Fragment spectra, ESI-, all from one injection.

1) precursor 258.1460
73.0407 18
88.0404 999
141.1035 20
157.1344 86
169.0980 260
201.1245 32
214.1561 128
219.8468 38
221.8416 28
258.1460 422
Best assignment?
Ion formula C11H20N3O4-; adduct and structure open. Estimated probability 1.00. RT 2.4 min. CE 30.

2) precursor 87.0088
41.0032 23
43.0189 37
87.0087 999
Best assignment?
Ion formula C3H3O3-; adduct and structure open. Estimated probability 1.00. RT 2.4 min. CE 30.

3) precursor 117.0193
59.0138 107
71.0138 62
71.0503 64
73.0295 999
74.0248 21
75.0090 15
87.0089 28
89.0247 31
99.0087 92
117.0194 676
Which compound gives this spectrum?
Ion formula C4H5O4-; adduct and structure open. Estimated probability 1.00. RT 2.4 min. CE 30.

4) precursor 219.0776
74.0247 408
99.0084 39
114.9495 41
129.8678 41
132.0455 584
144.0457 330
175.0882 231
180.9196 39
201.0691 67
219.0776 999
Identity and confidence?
Ion formula C11H11N2O3-; adduct and structure open. Class: Indoles and derivatives. Estimated probability 1.00. RT 2.4 min. CE 30.

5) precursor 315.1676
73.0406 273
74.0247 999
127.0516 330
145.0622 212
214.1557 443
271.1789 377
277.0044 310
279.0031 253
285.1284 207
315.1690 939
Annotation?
Ion C13H23N4O5-, likely [M-H]- of C13H24N4O5; structure open. Class: Polypeptides. Estimated probability 0.97. RT 2.4 min. CE 30.

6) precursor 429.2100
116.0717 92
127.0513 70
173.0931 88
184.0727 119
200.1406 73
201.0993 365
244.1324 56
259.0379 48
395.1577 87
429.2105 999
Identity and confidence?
Ion C17H29N6O7-, likely [M-H]- of C17H30N6O7; structure open. Estimated probability 0.95. RT 2.4 min. CE 30.

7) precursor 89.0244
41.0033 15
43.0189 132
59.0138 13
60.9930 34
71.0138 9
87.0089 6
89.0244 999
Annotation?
Ion formula C3H5O3-; adduct and structure open. Possibly formed in the source. Estimated probability 1.00. RT 2.4 min. CE 30.

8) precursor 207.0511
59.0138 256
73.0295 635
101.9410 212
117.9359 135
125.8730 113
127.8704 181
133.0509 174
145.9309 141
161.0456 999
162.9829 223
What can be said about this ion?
Ion formula C7H11O7-; adduct and structure open. Estimated probability 1.00. RT 2.4 min. CE 30.

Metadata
Sample origin: Lacticaseibacillus casei
Acquired on: Thermo Orbitrap Exploris 120
Dose: 1.5 mM
Medium: MRS
Material: bacterial cells
Treatment: hydrogen peroxide oxidative stress
Genotype: evolved strain
Method: negative ion mode, reversed phase
Time: 2 hours
Data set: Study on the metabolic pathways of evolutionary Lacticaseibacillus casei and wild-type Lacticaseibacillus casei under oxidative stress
